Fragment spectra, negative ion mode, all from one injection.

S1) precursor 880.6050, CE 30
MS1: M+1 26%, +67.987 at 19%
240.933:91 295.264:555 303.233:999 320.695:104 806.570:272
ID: PC 19:1_20:4, C47H84NO8P, [M+CH3COO]-; phosphatidylcholine by its class-specific fragments. Observed at 11.8 min.

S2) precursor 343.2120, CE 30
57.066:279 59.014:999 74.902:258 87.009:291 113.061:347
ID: Ion formula C18H31O6-; adduct and structure open. Confidence 0.99. Observed at 11.8 min.

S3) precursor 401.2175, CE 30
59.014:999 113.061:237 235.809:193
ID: Ion formula C20H33O8-; adduct and structure open. Confidence 0.99. Observed at 11.8 min.

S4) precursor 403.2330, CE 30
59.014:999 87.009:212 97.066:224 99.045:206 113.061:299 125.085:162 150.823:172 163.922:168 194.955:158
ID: Peaks explained: 113.061 C6H9O2-, 99.045 C5H7O2-, 97.066 C6H9O-, 87.009 C3H3O3-, 59.014 C2H3O2-. Ion formula C20H35O8-; adduct and structure open. Confidence 0.98. Observed at 11.8 min.

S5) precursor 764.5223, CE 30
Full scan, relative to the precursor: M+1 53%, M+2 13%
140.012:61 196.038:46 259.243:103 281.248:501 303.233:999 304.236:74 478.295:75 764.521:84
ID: Fragments are those of a phosphatidylethanolamine. Mass fits PE 18:1_20:4, C43H76NO8P, as [M-H]-. Observed at 11.8 min.

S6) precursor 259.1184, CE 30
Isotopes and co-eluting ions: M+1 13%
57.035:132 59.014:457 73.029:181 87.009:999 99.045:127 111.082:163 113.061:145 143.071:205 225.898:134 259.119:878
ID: Ion formula C12H19O6-; adduct and structure open. Confidence 1.00. Observed at 11.8 min.

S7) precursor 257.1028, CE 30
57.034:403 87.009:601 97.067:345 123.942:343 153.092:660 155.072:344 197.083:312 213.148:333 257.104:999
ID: Assigned ions: 153.092 C9H13O2-, 97.067 C6H9O-, 87.009 C3H3O3-, 57.034 C3H5O-. Ion formula C12H17O6-; adduct and structure open. Confidence 0.99. Observed at 11.8 min.

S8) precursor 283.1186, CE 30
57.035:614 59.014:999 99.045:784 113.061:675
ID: Assigned ions: 99.045 C5H7O2-, 59.014 C2H3O2-. Ion formula C14H19O6-; adduct and structure open. Confidence 0.94. Observed at 11.8 min.

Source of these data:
Species: Caenorhabditis elegans
Acquired on: Thermo Orbitrap ID-X Tribrid
Genotype: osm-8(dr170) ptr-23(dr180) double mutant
Time: day 1 adult
Material: whole worms (day 1 adults)
Medium: NGM plates with OP50, 51 mM NaCl
Method: negative mode lipidomics, C18
Sample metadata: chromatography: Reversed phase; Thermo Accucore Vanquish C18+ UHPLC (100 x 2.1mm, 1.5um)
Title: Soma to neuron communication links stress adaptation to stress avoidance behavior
